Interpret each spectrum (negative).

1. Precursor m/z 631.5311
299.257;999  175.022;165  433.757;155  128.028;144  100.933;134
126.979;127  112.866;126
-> No annotation. Elutes at 2.4 min. Collision energy 35.

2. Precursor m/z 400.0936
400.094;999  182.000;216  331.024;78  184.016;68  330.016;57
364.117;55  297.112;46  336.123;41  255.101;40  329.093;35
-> Likely formula C21H20ClNO5 ([M-H]-, ion C21H19ClNO5-). Confidence 0.96. Elutes at 1.9 min. Collision energy 35.
Peak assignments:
- 400.094 = precursor
- 364.117 = C21H18NO5- (loss of HCl)
- 336.123 = C20H18NO4- (loss of CHClO)
- 330.016 = C16H9ClNO5- (loss of C5H10)
- 329.093 = C19H18ClO3- (loss of C2HNO2)
- 297.112 = C18H17O4- (loss of C3H2ClNO)
- 255.101 = C16H15O3- (loss of C5H4ClNO2)
- 184.016 = C8H7ClNO2-
- 182.000 = C8H5ClNO2-

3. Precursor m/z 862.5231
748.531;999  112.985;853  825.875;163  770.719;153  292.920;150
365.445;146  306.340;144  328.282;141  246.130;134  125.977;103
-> Composition C41H73N7NaO11-; not identified further. Another ion of the same compound would help confirm this. Confidence 0.97. Elutes at 2.2 min. Collision energy 35.
Peak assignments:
- 112.985 = C2H2NaO4-

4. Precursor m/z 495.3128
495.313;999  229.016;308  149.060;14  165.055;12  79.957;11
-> Composition C28H47O5S-; not identified further. Confidence 0.92. Elutes at 2.7 min. Collision energy 35.
Peak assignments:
- 495.313 = precursor
- 229.016 = C9H9O5S-
- 149.060 = C9H9O2-

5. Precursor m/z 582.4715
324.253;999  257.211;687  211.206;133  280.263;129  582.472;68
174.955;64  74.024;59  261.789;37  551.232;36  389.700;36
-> Composition C34H64NO6-; not identified further. Confidence 0.98. Elutes at 4.2 min. Collision energy 35.
Peak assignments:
- 582.472 = precursor
- 324.253 = C19H34NO3-
- 280.263 = C18H34NO-
- 257.211 = C15H29O3-
- 211.206 = C14H27O-
- 74.024 = C2H4NO2-

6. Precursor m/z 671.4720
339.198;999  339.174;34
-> Not annotated. Elutes at 2.0 min. Collision energy 35.

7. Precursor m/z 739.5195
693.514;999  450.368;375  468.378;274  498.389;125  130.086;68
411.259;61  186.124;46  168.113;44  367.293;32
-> Composition C39H71N4O9-; not identified further. Confidence 0.99. Elutes at 2.2 min. Collision energy 35.
Peak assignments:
- 693.514 = C38H69N4O7- (loss of CH2O2)
- 468.378 = C26H50N3O4-
- 450.368 = C26H48N3O3-
- 186.124 = C8H16N3O2-
- 168.113 = C8H14N3O-
- 130.086 = C6H12NO2-

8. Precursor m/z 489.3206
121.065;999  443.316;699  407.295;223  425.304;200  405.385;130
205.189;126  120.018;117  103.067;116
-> Composition C29H45O6-; not identified further. Confidence 1.00. Elutes at 2.9 min. Collision energy 35.
Peak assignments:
- 443.316 = C28H43O4- (loss of CH2O2)
- 425.304 = C28H41O3- (loss of CH2O2 + H2O)
- 407.295 = C28H39O2- (loss of CH6O4)
- 121.065 = C8H9O-

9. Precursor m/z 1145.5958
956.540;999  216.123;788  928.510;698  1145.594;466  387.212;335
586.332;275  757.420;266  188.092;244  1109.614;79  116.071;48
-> Likely formula C54H90N6O18 ([M+Cl]-, ion C54H90ClN6O18-). Confidence 0.96. Elutes at 3.3 min. Collision energy 35.
Peak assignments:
- 1145.594 = precursor
- 1109.614 = C54H89N6O18- (loss of HCl)
- 116.071 = C5H10NO2-
Ranked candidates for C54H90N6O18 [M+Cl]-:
- valinomycin, CC1OC(=O)C(C(C)C)N=C(O)C(C(C)C)OC(=O)C(C(C)C)N=C(O)C(C)OC(=O)C(C(C)C)N=C(O)C(C(C)C)OC(=O)C(C(C)C)N=C(O)C(C)OC(=O)C(C(C)C)N=C(O)C(C(C)C)OC(=O)C(C(C)C)N=C1O: 34%
- CC1NC(=O)C(C(C)C)OC(=O)C(C(C)C)NC(=O)C(C(C)C)OC(=O)C(C)NC(=O)C(C(C)C)OC(=O)C(C(C)C)NC(=O)C(C(C)C)OC(=O)C(C)NC(=O)C(C(C)C)OC(=O)C(C(C)C)NC(=O)C(C(C)C)OC1=O (in silico): 9%
- CC1OC(=O)C(C(C)C)NC(=O)C(C(C)C)NC(=O)C(C(C)C)OC(=O)C(C)OC(=O)C(C(C)C)NC(=O)C(C(C)C)OC(=O)C(C(C)C)NC(=O)C(C)OC(=O)C(C(C)C)NC(=O)C(C(C)C)OC(=O)C(C(C)C)NC1=O: 8%
- none of these: 49%

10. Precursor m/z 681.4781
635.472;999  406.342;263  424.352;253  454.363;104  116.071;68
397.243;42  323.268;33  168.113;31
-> Composition C36H65N4O8-; not identified further. Confidence 0.96. Elutes at 3.2 min. Collision energy 35.
Peak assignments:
- 635.472 = C35H63N4O6- (loss of CH2O2)
- 424.352 = C24H46N3O3-
- 406.342 = C24H44N3O2-
- 397.243 = C19H33N4O5-
- 116.071 = C5H10NO2-

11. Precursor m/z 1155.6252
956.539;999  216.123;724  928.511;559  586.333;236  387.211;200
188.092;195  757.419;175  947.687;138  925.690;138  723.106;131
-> Level 3: C54H90N6O18 | [M+HCOO]- | valinomycin or isomer | CC1OC(=O)C(C(C)C)N=C(O)C(C(C)C)OC(=O)C(C(C)C)N=C(O)C(C)OC(=O)C(C(C)C)N=C(O)C(C(C)C)OC(=O)C(C(C)C)N=C(O)C(C)OC(=O)C(C(C)C)N=C(O)C(C(C)C)OC(=O)C(C(C)C)N=C1O. Elutes at 3.2 min. Collision energy 35.

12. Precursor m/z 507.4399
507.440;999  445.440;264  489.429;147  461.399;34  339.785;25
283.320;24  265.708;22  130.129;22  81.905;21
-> Composition C32H59O4-; not identified further. Confidence 0.98. Elutes at 3.6 min. Collision energy 35.
Peak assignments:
- 507.440 = precursor
- 489.429 = C32H57O3- (loss of H2O)
- 461.399 = C30H53O3- (loss of C2H6O)
- 445.440 = C31H57O- (loss of CH2O3)

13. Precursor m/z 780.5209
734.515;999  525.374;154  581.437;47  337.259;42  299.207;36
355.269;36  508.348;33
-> Composition C39H70N7O9-; not identified further. Confidence 0.94. Elutes at 2.1 min. Collision energy 35.
Peak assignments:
- 734.515 = C38H68N7O7- (loss of CH2O2)

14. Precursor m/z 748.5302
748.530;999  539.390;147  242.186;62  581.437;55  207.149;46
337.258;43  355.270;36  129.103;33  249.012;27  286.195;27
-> Likely formula C39H71N7O7 ([M-H]-, ion C39H70N7O7-). Another ion of the same compound would help confirm this. Confidence 0.92. Elutes at 2.1 min. Collision energy 35.
Peak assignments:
- 748.530 = precursor
- 242.186 = C12H24N3O2-
- 207.149 = C12H19N2O-
- 129.103 = C6H13N2O-

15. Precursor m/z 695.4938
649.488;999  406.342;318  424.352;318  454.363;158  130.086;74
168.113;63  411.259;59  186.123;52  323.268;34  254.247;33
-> Composition C37H67N4O8-; not identified further. Confidence 0.90. Elutes at 3.3 min. Collision energy 35.
Peak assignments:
- 649.488 = C36H65N4O6- (loss of CH2O2)
- 454.363 = C25H48N3O4-
- 424.352 = C24H46N3O3-
- 411.259 = C20H35N4O5-
- 406.342 = C24H44N3O2-
- 186.123 = C8H16N3O2-
- 168.113 = C8H14N3O-
- 130.086 = C6H12NO2-

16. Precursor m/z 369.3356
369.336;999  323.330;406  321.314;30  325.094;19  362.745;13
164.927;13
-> Composition C23H45O3-; not identified further. Confidence 1.00. Elutes at 3.5 min. Collision energy 35.
Peak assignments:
- 369.336 = precursor
- 323.330 = C22H43O- (loss of CH2O2)
- 321.314 = C22H41O- (loss of CH4O2)

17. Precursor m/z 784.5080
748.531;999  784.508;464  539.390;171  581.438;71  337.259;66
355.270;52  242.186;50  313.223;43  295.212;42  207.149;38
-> Likely formula C39H71N7O7 ([M+Cl]-, ion C39H71ClN7O7-). Confidence 0.91. Elutes at 2.1 min. Collision energy 35.
Peak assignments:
- 784.508 = precursor
- 748.531 = C39H70N7O7- (loss of HCl)
- 313.223 = C15H29N4O3-
- 242.186 = C12H24N3O2-

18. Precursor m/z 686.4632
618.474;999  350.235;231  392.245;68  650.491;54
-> Likely formula C34H69NO6S ([M-H+HCOONa]-, ion C35H69NNaO8S-). Another ion of the same compound would help confirm this. Confidence 0.91. Elutes at 3.8 min. Collision energy 35.
Peak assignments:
- 392.245 = C19H38NO5S-

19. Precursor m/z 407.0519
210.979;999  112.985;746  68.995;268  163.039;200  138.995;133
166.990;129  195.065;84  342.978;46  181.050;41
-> Likely formula C19H17ClO8 ([M-H]-, ion C19H16ClO8-). Likely class: Depsides and depsidones. Confidence 1.00. Elutes at 1.7 min. Collision energy 35.
Peak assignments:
- 210.979 = C9H4ClO4- (loss of C10H12O4)
- 195.065 = C10H11O4-
- 181.050 = C9H9O4-
- 166.990 = C8H4ClO2-
- 163.039 = C9H7O3-
- 138.995 = C7H4ClO-
Ranked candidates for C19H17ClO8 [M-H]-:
- Chloroatranorin, COC(=O)c1c(C)cc(OC(=O)c2c(C)c(Cl)c(O)c(C=O)c2O)c(C)c1O: 30%
- none of these: 70%

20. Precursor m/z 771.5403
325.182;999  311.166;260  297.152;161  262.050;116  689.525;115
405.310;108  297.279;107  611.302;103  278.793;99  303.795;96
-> No annotation. Elutes at 1.8 min. Collision energy 35.

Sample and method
Organism or sample type: Homo sapiens
Acquired on: Obitrap ID-X Tribrid
Study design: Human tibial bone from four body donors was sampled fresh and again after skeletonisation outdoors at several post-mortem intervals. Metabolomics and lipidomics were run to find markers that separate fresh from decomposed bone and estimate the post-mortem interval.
Sample: time: 219 days post-mortem; clinical group: deceased body donor; material: tibial bone; decomposition stage: Skeletonised; method: HILIC, negative ESI, metabolomics
Data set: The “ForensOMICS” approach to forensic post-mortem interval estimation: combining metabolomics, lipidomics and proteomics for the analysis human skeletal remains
